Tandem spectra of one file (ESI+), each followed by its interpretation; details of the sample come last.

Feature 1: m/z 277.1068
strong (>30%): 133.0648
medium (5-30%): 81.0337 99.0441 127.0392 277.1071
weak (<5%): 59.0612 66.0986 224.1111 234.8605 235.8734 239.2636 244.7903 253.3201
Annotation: Ion formula C15H17O5+; adduct and structure open. Observed at 334 s.
Assigned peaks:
  277.1071 = precursor
  133.0648 = C9H9O+ (C6H8O4 lost)
  127.0392 = C6H7O3+ (C9H10O2 lost)
  99.0441 = C5H7O2+ (C10H10O3 lost)
  81.0337 = C5H5O+ (C10H12O4 lost)

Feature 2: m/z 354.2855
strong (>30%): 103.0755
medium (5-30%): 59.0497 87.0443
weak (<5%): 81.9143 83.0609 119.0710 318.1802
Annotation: C17H40NO6+; most likely C17H36O6 as [M+NH4]+. No structure assigned. Class: Organooxygen compounds. Observed at 344 s.
Assigned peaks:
  103.0755 = C5H11O2+
  87.0443 = C4H7O2+
  59.0497 = C3H7O+
Chance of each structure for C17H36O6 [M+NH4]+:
  42% CCCCOCCOCCOCOCCOCCOCCCC
  58% other

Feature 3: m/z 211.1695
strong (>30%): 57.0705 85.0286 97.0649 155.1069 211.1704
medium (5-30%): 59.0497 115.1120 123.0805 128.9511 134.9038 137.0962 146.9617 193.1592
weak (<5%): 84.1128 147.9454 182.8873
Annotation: Ion formula C13H23O2+; adduct and structure open. Observed at 344 s.
Assigned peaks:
  211.1704 = precursor
  193.1592 = C13H21O+ (H2O lost)
  155.1069 = C9H15O2+ (C4H8 lost)
  137.0962 = C9H13O+ (C4H10O lost)
  123.0805 = C8H11O+ (C5H12O lost)
  115.1120 = C7H15O+ (C6H8O lost)
  97.0649 = C6H9O+ (C7H14O lost)
  85.0286 = C4H5O2+ (C9H18 lost)
  59.0497 = C3H7O+ (C10H16O lost)
  57.0705 = C4H9+ (C9H14O2 lost)

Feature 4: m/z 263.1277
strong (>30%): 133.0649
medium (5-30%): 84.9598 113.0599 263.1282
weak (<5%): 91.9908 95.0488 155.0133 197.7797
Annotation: Ion formula C15H19O4+; adduct and structure open. Class: Benzene and substituted derivatives. Observed at 354 s.
Assigned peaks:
  263.1282 = precursor
  133.0649 = C9H9O+ (C6H10O3 lost)
  113.0599 = C6H9O2+ (C9H10O2 lost)
  95.0488 = C6H7O+ (C9H12O3 lost)

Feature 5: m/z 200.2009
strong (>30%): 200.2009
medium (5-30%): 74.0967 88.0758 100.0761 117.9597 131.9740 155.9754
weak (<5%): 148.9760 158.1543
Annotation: C12H26NO+; most likely C12H25NO as [M+H]+. No structure assigned. Class: Fatty Acyls. Observed at 358 s.
Assigned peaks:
  200.2009 = precursor
  158.1543 = C9H20NO+ (C3H6 lost)
  100.0761 = C5H10NO+ (C7H16 lost)
  88.0758 = C4H10NO+ (C8H16 lost)
  74.0967 = C4H12N+ (C8H14O lost)
Chance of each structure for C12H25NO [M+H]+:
  9% N,N-diethyloctanamide, CCCCCCCC(=O)N(CC)CC
  7% Dodecanamide, CCCCCCCCCCCC(N)=O
  84% other

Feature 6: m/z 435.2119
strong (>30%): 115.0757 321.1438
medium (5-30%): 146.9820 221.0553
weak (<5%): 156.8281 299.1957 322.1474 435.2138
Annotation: C18H37NaO8P+; most likely C18H37O8P as [M+Na]+. No structure assigned. Class: Organic phosphoric acids and derivatives. Observed at 372 s.
Assigned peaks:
  435.2138 = precursor
  321.1438 = C12H27NaO6P+ (C6H10O2 lost)
  221.0553 = C6H15NaO5P+
  146.9820 = C2H5NaO4P+
  115.0757 = C6H11O2+
Chance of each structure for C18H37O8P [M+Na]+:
  11% bis(2-butoxyethyl) 2-(4-oxobutoxy)ethyl phosphate, CCCCOCCOP(=O)(OCCOCCCC)OCCOCCCC=O
  8% CCCCOCCOP(=O)(OCCOCCCC)OCCOC(=O)CCC (in silico)
  3% CCCCOCCOP(=O)(OCCOCCCC)OCCOC(=O)C(C)C (in silico)
  78% other

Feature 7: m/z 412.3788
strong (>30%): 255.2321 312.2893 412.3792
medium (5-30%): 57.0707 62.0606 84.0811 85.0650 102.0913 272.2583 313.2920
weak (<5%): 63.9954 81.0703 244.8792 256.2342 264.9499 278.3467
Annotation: C25H50NO3+; most likely C25H49NO3 as [M+H]+. No structure assigned. Class: Fatty Acyls. Observed at 387 s.
Assigned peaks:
  412.3792 = precursor
  312.2893 = C19H38NO2+ (C6H12O lost)
  272.2583 = C16H34NO2+ (C9H16O lost)
  255.2321 = C16H31O2+ (C9H19NO lost)
  102.0913 = C5H12NO+
  85.0650 = C5H9O+
  84.0811 = C5H10N+
  81.0703 = C6H9+
  62.0606 = C2H8NO+
  57.0707 = C4H9+
Chance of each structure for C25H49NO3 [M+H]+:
  18% CCCCCCCCCCCCCC(=O)OCCN1C(C)(C)CC(O)CC1(C)C (in silico)
  82% other

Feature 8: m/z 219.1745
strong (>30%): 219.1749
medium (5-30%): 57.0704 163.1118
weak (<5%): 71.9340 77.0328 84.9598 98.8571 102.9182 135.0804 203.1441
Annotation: C15H23O+; most likely C15H22O as [M+H]+. No structure assigned. Observed at 393 s.
Assigned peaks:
  219.1749 = precursor
  203.1441 = C14H19O+ (CH4 lost)
  163.1118 = C11H15O+ (C4H8 lost)
  135.0804 = C9H11O+ (C6H12 lost)
  57.0704 = C4H9+ (C11H14O lost)
Chance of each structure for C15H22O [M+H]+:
  13% 3,5-Di-tert-butylbenzaldehyde, CC(C)(C)c1cc(C=O)cc(C(C)(C)C)c1
  87% other

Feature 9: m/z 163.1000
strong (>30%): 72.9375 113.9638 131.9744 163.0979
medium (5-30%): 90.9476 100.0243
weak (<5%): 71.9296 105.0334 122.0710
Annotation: No annotation. Observed at 402 s.

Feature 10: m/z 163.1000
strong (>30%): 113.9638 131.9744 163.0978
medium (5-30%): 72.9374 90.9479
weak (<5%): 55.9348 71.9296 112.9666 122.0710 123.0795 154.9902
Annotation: Not annotated. Observed at 434 s.

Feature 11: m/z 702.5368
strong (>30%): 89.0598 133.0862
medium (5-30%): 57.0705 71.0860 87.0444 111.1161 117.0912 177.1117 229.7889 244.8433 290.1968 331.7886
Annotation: C35H76NO12+; most likely C35H72O12 as [M+NH4]+. No structure assigned. Class: Organooxygen compounds. Observed at 444 s.
Assigned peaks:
  290.1968 = C14H28NO5+
  177.1117 = C8H17O4+
  133.0862 = C6H13O3+
  117.0912 = C6H13O2+
  111.1161 = C8H15+
  89.0598 = C4H9O2+
  87.0444 = C4H7O2+
  71.0860 = C5H11+
  57.0705 = C4H9+
Chance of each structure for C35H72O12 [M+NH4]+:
  30% CCCCCCCCCCCCCOCCOCCOCCOCCOCCOCCOCCOCCOCCOCCOCCO
  8% CC(C)CCCCCCCCCCOCCOCCOCCOCCOCCOCCOCCOCCOCCOCCOCCO
  62% other

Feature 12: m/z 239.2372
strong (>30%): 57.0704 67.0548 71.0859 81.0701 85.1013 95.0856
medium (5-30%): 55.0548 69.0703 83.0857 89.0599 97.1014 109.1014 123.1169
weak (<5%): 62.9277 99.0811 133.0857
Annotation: Ion formula C16H31O+; adduct and structure open. Class: Fatty Acyls. Observed at 465 s.
Assigned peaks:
  123.1169 = C9H15+ (C7H16O lost)
  109.1014 = C8H13+ (C8H18O lost)
  97.1014 = C7H13+ (C9H18O lost)
  95.0856 = C7H11+ (C9H20O lost)
  85.1013 = C6H13+ (C10H18O lost)
  83.0857 = C6H11+ (C10H20O lost)
  81.0701 = C6H9+ (C10H22O lost)
  71.0859 = C5H11+ (C11H20O lost)
  69.0703 = C5H9+ (C11H22O lost)
  67.0548 = C5H7+ (C11H24O lost)
  57.0704 = C4H9+ (C12H22O lost)
  55.0548 = C4H7+ (C12H24O lost)

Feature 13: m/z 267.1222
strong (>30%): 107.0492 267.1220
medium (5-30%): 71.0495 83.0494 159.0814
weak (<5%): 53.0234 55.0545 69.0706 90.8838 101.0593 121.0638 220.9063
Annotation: Ion formula C14H19O5+; adduct and structure open. Observed at 475 s.
Assigned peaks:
  267.1220 = precursor
  159.0814 = C11H11O+ (C3H8O4 lost)
  107.0492 = C7H7O+ (C7H12O4 lost)
  101.0593 = C5H9O2+ (C9H10O3 lost)
  83.0494 = C5H7O+ (C9H12O4 lost)
  71.0495 = C4H7O+ (C10H12O4 lost)

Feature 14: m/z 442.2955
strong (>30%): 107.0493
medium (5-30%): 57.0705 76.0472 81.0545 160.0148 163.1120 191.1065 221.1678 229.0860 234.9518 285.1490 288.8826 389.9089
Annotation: C27H40NO4+; most likely C27H36O4 as [M+NH4]+. No structure assigned. Class: Benzene and substituted derivatives. Observed at 490 s.
Assigned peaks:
  285.1490 = C18H21O3+ (C9H19NO lost)
  229.0860 = C14H13O3+
  191.1065 = C12H15O2+
  163.1120 = C11H15O+
  107.0493 = C7H7O+
  57.0705 = C4H9+

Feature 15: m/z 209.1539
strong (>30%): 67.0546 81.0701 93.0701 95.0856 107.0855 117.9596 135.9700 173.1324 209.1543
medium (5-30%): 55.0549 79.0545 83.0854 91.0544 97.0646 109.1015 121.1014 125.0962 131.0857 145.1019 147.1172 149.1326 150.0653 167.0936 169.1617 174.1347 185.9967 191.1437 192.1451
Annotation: Ion formula C13H21O2+; adduct and structure open. Observed at 491 s.
Assigned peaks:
  209.1543 = precursor
  191.1437 = C13H19O+ (H2O lost)
  173.1324 = C13H17+ (2 H2O lost)
  149.1326 = C11H17+ (C2H4O2 lost)
  147.1172 = C11H15+ (C2H6O2 lost)
  145.1019 = C11H13+ (C2H8O2 lost)
  131.0857 = C10H11+ (C3H10O2 lost)
  125.0962 = C8H13O+ (C5H8O lost)
  121.1014 = C9H13+ (C4H8O2 lost)
  109.1015 = C8H13+ (C5H8O2 lost)
  107.0855 = C8H11+ (C5H10O2 lost)
  97.0646 = C6H9O+ (C7H12O lost)
  95.0856 = C7H11+ (C6H10O2 lost)
  93.0701 = C7H9+ (C6H12O2 lost)
  91.0544 = C7H7+ (C6H14O2 lost)
  83.0854 = C6H11+ (C7H10O2 lost)
  81.0701 = C6H9+ (C7H12O2 lost)
  79.0545 = C6H7+ (C7H14O2 lost)
  67.0546 = C5H7+ (C8H14O2 lost)
  55.0549 = C4H7+ (C9H14O2 lost)

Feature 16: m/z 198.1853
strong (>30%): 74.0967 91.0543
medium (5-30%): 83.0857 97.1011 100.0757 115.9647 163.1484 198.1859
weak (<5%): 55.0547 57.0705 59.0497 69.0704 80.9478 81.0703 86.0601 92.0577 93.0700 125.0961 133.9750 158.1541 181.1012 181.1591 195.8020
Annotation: Ion formula C12H24NO+; adduct and structure open. Observed at 491 s.
Assigned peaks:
  198.1859 = precursor
  181.1591 = C12H21O+ (NH3 lost)
  163.1484 = C12H19+ (H2O + NH3 lost)
  125.0961 = C8H13O+ (C4H11N lost)
  100.0757 = C5H10NO+ (C7H14 lost)
  97.1011 = C7H13+ (C5H11NO lost)
  91.0543 = C7H7+ (C5H17NO lost)
  83.0857 = C6H11+ (C6H13NO lost)
  74.0967 = C4H12N+ (C8H12O lost)
  55.0547 = C4H7+ (C8H17NO lost)

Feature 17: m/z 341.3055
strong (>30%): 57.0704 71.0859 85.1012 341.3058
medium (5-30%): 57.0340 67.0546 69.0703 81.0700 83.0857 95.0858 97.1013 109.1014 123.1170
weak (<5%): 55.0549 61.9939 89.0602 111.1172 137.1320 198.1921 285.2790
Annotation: Ion formula C21H41O3+; adduct and structure open. Class: Glycerolipids. Observed at 500 s.
Assigned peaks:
  341.3058 = precursor
  285.2790 = C18H37O2+ (C3H4O lost)
  137.1320 = C10H17+
  123.1170 = C9H15+
  111.1172 = C8H15+
  109.1014 = C8H13+
  97.1013 = C7H13+
  95.0858 = C7H11+
  85.1012 = C6H13+
  83.0857 = C6H11+
  81.0700 = C6H9+
  71.0859 = C5H11+
  69.0703 = C5H9+
  67.0546 = C5H7+
  57.0704 = C4H9+
  57.0340 = C3H5O+
  55.0549 = C4H7+

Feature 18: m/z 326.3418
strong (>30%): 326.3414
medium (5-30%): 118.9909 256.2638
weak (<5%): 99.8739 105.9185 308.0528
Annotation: Ion formula C21H44NO+; adduct and structure open. Observed at 531 s.
Assigned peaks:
  326.3414 = precursor
  256.2638 = C16H34NO+ (C5H10 lost)

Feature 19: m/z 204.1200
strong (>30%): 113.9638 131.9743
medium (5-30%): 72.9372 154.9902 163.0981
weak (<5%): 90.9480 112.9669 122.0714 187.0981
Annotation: Not annotated. Observed at 531 s.

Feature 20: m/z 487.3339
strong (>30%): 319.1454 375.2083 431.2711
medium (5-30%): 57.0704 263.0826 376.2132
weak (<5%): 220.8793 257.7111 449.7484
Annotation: C30H48O3P+; most likely C30H47O3P as [M+H]+. No structure assigned. Class: Benzene and substituted derivatives. Observed at 554 s.
Assigned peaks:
  431.2711 = C26H40O3P+ (C4H8 lost)
  375.2083 = C22H32O3P+ (C8H16 lost)
  319.1454 = C18H24O3P+ (C12H24 lost)
  263.0826 = C14H16O3P+
  57.0704 = C4H9+
Chance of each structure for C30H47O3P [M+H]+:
  8% CCP(=O)(Oc1ccc(C(C)(C)C)cc1C(C)(C)C)Oc1ccc(C(C)(C)C)cc1C(C)(C)C (in silico)
  6% bis(2,4-ditert-butyl-6-methylphenyl) hydrogen phosphite, Cc1cc(C(C)(C)C)cc(C(C)(C)C)c1OP(O)Oc1c(C)cc(C(C)(C)C)cc1C(C)(C)C
  4% bis(2,4-ditert-butylphenyl) ethyl phosphite, CCOP(Oc1ccc(C(C)(C)C)cc1C(C)(C)C)Oc1ccc(C(C)(C)C)cc1C(C)(C)C
  4% bis(2,6-ditert-butyl-4-methylphenyl) hydrogen phosphite, Cc1cc(C(C)(C)C)c(OP(O)Oc2c(C(C)(C)C)cc(C)cc2C(C)(C)C)c(C(C)(C)C)c1
  78% other

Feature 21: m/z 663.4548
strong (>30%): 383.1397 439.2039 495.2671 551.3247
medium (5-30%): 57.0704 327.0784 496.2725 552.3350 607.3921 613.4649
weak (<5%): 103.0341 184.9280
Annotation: No annotation. Observed at 639 s.

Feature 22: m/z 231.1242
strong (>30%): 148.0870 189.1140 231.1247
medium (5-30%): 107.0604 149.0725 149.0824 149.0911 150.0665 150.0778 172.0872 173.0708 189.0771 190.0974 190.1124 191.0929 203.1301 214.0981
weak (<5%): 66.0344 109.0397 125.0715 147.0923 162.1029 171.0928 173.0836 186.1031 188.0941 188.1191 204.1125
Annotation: C12H15N4O+; most likely C12H14N4O as [M+H]+. No structure assigned. Observed at 704 s.
Assigned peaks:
  231.1247 = precursor
  214.0981 = C12H12N3O+ (NH3 lost)
  203.1301 = C11H15N4+ (CO lost)
  191.0929 = C9H11N4O+ (C3H4 lost)
  190.0974 = C10H12N3O+ (C2H3N lost)
  189.1140 = C10H13N4+ (C2H2O lost)
  189.0771 = C9H9N4O+ (C3H6 lost)
  188.1191 = C11H14N3+ (HNCO lost)
  173.0708 = C10H9N2O+ (C2H6N2 lost)
  172.0872 = C10H10N3+ (C2H5NO lost)
  150.0665 = C7H8N3O+ (C5H7N lost)
  149.0824 = C7H9N4+ (C5H6O lost)
  148.0870 = C8H10N3+ (C4H5NO lost)
  107.0604 = C6H7N2+ (C6H8N2O lost)

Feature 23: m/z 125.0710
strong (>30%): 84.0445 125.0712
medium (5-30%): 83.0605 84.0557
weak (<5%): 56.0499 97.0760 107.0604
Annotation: Ion formula C6H9N2O+; adduct and structure open. Class: Diazines. Observed at 706 s.
Assigned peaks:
  125.0712 = precursor
  107.0604 = C6H7N2+ (H2O lost)
  97.0760 = C5H9N2+ (CO lost)
  84.0445 = C4H6NO+ (C2H3N lost)
  83.0605 = C4H7N2+ (C2H2O lost)

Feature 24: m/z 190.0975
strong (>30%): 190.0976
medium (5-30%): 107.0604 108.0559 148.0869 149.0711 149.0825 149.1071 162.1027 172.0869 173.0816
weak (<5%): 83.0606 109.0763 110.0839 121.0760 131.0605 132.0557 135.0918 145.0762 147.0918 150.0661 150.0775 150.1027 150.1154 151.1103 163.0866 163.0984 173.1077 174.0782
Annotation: Ion formula C10H12N3O+; adduct and structure open. Observed at 706 s.
Assigned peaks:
  190.0976 = precursor
  172.0869 = C10H10N3+ (H2O lost)
  163.0866 = C9H11N2O+ (HCN lost)
  162.1027 = C9H12N3+ (CO lost)
  150.0661 = C7H8N3O+ (C3H4 lost)
  149.0711 = C8H9N2O+ (C2H3N lost)
  148.0869 = C8H10N3+ (C2H2O lost)
  147.0918 = C9H11N2+ (HNCO lost)
  145.0762 = C9H9N2+ (CH3NO lost)
  135.0918 = C8H11N2+ (C2HNO lost)
  132.0557 = C7H6N3+ (C3H6O lost)
  131.0605 = C8H7N2+ (C2H5NO lost)
  121.0760 = C7H9N2+ (C3H3NO lost)
  109.0763 = C6H9N2+ (C4H3NO lost)
  108.0559 = C5H6N3+ (C5H6O lost)
  107.0604 = C6H7N2+ (C4H5NO lost)
  83.0606 = C4H7N2+ (C6H5NO lost)

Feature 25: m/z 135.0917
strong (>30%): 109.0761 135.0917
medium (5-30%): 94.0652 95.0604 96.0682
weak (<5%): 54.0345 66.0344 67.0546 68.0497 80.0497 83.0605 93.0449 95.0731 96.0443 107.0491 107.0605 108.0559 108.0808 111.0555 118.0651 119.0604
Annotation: Ion formula C8H11N2+; adduct and structure open. Observed at 706 s.
Assigned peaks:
  135.0917 = precursor
  119.0604 = C7H7N2+ (CH4 lost)
  118.0651 = C8H8N+ (NH3 lost)
  109.0761 = C6H9N2+ (C2H2 lost)
  108.0808 = C7H10N+ (HCN lost)
  107.0605 = C6H7N2+ (C2H4 lost)
  95.0604 = C5H7N2+ (C3H4 lost)
  94.0652 = C6H8N+ (C2H3N lost)
  93.0449 = C5H5N2+ (C3H6 lost)
  67.0546 = C5H7+ (C3H4N2 lost)

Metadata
MS platform: Q Exactive
Study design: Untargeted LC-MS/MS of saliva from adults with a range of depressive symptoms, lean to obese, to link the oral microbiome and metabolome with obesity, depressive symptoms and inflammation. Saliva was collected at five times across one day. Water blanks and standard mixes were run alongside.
Sample: run type: blank
Title: SEED - Saliva Dataset
Repository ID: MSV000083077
